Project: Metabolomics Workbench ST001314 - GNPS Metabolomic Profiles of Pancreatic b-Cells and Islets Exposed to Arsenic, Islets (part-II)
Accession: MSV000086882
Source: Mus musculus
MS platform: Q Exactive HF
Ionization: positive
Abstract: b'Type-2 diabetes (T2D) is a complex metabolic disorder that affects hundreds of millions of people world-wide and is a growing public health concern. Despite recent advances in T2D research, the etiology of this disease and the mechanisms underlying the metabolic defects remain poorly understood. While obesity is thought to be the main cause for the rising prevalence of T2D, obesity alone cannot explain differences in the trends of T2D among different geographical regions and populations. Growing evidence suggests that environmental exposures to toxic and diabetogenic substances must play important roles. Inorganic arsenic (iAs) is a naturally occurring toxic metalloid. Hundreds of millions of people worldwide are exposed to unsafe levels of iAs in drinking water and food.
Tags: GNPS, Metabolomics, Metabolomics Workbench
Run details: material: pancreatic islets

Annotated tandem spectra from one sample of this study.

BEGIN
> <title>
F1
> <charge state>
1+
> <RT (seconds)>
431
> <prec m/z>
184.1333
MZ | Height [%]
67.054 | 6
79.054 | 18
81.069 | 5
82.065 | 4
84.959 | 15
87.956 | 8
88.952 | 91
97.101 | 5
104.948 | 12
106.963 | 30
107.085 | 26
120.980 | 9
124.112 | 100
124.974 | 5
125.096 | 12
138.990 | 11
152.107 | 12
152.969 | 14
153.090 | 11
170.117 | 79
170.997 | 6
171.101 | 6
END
The ion is C10H18NO2+. Another ion of the same compound would help confirm this. Confidence 0.98.

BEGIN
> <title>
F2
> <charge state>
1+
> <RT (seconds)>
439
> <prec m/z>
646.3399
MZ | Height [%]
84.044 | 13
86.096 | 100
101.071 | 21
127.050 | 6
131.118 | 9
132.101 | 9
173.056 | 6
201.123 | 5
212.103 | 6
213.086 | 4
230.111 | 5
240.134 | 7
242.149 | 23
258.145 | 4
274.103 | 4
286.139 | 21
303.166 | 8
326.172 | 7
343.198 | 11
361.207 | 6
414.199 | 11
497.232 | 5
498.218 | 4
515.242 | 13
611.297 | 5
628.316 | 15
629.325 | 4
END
Likely formula C27H47N7O11 ([M+H]+, ion C27H48N7O11+). Confidence 0.98.

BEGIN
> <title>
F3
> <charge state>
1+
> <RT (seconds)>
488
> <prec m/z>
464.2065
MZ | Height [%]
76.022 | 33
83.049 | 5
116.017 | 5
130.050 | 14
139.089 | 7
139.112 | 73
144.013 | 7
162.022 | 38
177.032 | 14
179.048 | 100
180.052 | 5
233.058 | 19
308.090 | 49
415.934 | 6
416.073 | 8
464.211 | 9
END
Likely formula C19H33N3O8S ([M+H]+, ion C19H34N3O8S+). Confidence 0.98.
Ranked candidates for C19H33N3O8S [M+H]+: 43% GSHNA, CCCCCC1OC(O)CC1SCC(NC(=O)CCC(N)C(=O)O)C(=O)NCC(=O)O | 22% 4-hydroxynonenal glutathione, CCCCCC(O)C(CC=O)SCC(NC(=O)CCC(N)C(=O)O)C(=O)NCC(=O)O | 3% CCCCCC(O)CC=C(O)NC(CCC(=O)NC(CS)C(=O)NCC(=O)O)C(=O)O | 32% something else

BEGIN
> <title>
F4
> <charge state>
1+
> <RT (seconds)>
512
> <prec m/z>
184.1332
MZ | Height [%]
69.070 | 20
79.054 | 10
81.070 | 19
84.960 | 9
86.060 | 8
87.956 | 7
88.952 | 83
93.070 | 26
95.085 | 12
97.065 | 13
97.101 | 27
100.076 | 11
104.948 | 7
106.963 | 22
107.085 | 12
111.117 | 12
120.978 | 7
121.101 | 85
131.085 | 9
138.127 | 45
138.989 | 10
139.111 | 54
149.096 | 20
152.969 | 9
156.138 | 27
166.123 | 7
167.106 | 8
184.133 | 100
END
The ion is C10H18NO2+. Confidence 0.99.

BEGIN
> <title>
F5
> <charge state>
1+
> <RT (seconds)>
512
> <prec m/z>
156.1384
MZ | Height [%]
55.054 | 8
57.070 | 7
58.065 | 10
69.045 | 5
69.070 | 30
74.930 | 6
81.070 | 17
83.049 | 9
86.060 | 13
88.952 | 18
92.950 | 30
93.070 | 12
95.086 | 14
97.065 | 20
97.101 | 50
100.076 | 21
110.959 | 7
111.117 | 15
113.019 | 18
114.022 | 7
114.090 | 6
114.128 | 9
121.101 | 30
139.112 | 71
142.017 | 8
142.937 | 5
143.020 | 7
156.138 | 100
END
Best ion formula, uncertain: C9H18NO+. Confidence 0.90.

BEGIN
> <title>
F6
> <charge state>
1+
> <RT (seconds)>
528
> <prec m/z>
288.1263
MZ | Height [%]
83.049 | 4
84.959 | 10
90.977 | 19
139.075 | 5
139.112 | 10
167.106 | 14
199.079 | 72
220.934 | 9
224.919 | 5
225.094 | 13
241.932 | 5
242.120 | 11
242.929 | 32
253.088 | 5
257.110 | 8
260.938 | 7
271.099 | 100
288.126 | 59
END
The ion is C13H22NO4S+. Confidence 0.93.

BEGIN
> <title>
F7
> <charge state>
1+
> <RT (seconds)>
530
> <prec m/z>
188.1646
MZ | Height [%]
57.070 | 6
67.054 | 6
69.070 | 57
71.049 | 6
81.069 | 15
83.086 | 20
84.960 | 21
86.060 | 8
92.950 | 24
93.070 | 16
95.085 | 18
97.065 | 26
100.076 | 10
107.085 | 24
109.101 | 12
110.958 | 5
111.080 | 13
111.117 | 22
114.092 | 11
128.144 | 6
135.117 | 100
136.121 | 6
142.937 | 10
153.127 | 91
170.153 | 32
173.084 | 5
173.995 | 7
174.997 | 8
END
The ion is C10H22NO2+. Confidence 1.00.

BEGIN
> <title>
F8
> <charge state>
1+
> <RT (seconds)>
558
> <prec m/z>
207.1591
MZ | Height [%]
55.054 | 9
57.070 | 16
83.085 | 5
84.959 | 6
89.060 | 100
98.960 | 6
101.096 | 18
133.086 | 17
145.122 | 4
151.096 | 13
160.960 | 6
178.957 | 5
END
Triethylene glycol monobutyl ether, CCCCOCCOCCOCCO; C10H22O4, [M+H]+. No standard was run. Confidence 0.94.
Ranked candidates for C10H22O4 [M+H]+: 94% Triethylene glycol monobutyl ether, CCCCOCCOCCOCCO | 6% something else

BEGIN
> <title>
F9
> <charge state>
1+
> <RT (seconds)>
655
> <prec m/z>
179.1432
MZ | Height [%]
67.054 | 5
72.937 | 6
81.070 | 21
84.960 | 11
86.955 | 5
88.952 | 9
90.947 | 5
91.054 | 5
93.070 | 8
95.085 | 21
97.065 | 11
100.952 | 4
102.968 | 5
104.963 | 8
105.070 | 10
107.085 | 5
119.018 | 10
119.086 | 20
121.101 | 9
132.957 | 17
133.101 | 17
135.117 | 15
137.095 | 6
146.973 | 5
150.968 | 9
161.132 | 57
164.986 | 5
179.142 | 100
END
The ion is C12H19O+. May be an in-source fragment. Confidence 0.99.

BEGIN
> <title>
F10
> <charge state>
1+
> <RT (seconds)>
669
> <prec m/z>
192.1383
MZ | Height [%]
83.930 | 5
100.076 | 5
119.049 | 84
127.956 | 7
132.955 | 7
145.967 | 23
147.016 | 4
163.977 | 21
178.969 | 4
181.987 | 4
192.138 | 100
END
The ion is C12H18NO+. Confidence 0.99.

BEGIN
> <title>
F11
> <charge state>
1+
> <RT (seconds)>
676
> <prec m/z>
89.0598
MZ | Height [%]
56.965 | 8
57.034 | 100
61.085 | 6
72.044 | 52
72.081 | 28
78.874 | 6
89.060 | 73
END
Likely formula C4H8O2 ([M+H]+, ion C4H9O2+). Confidence 0.96.
Ranked candidates for C4H8O2 [M+H]+: 39% Methyl propionate, CCC(=O)OC | 61% something else

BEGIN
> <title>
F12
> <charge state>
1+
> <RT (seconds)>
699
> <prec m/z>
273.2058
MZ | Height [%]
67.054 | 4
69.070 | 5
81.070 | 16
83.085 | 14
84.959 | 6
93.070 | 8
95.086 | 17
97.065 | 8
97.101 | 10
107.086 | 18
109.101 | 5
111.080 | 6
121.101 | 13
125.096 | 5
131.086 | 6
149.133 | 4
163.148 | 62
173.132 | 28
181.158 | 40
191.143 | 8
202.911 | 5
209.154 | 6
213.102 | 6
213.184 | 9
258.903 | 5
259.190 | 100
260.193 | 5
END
Likely formula C15H28O4 ([M+H]+, ion C15H29O4+). Confidence 0.99.

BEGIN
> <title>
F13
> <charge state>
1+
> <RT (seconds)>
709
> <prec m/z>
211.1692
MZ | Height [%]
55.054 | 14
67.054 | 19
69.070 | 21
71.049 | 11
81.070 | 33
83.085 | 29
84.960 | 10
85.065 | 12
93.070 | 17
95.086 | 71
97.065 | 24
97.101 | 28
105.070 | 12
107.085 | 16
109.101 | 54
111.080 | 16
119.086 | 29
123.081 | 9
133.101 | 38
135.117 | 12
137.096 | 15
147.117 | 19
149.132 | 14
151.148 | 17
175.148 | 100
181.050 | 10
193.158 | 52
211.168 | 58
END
Level 3: related to the [M+H-H2O]+ ion of 12-Hydroxy lauric acid, O=C(O)CCCCCCCCCCCO, with +C (+12.0000 Da). That gives C13H23O2+. Treat the relationship as a lead only.

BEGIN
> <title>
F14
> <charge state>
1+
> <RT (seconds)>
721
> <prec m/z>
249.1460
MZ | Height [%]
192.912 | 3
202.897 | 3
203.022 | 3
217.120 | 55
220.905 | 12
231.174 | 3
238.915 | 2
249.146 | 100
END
The ion is C13H22NaO3+. Another ion of the same compound would help confirm this. Confidence 0.91.

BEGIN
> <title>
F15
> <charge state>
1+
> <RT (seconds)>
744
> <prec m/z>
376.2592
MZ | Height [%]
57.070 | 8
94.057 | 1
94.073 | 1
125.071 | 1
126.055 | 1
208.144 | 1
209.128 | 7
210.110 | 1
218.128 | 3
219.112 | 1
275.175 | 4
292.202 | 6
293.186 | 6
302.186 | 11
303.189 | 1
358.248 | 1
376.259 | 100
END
The ion is C21H34N3O3+. Confidence 0.97.

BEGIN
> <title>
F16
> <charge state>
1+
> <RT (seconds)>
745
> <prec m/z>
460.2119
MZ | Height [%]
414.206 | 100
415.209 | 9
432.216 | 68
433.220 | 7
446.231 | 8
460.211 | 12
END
Formula C28H29NO5 ([M+H]+), rings plus double bonds: 15. No structure assigned.

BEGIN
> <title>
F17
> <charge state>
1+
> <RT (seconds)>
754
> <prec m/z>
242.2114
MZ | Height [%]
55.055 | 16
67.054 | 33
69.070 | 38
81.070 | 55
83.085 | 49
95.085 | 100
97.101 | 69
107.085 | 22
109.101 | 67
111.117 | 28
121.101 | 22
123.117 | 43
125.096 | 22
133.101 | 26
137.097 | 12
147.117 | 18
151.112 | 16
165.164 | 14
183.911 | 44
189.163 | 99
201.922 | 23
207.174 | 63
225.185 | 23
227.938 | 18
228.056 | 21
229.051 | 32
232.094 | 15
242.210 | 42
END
The ion is C14H28NO2+. Confidence 1.00.

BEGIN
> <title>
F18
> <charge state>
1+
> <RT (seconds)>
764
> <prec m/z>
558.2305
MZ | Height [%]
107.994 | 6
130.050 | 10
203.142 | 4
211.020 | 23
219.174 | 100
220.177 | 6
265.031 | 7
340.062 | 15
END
Likely formula C25H39N3O7S2 ([M+H]+, ion C25H40N3O7S2+). Likely class: Carboxylic acids and derivatives. Confidence 0.92.
Ranked candidates for C25H39N3O7S2 [M+H]+: 20% CC(C)(C)c1cc(CSSCC(NC(=O)CCC(N)C(=O)O)C(=O)NCC(=O)O)cc(C(C)(C)C)c1O (in silico) | 80% something else

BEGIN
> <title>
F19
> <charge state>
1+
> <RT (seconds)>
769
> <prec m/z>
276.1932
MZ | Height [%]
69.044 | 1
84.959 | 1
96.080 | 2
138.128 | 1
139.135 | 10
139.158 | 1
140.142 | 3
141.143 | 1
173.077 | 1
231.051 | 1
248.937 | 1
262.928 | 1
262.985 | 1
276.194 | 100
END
The ion is C15H27NNaO2+. Another ion of the same compound would help confirm this. Confidence 0.98.

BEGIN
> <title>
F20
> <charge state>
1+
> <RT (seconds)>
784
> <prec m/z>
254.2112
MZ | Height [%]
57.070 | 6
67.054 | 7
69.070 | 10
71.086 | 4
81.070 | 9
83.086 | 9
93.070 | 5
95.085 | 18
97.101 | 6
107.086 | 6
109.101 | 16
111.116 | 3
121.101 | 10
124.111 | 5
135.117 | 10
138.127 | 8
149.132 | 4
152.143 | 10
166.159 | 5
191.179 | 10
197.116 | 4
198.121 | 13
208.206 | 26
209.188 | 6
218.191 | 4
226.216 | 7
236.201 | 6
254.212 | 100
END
The ion is C15H28NO2+. Confidence 0.99.
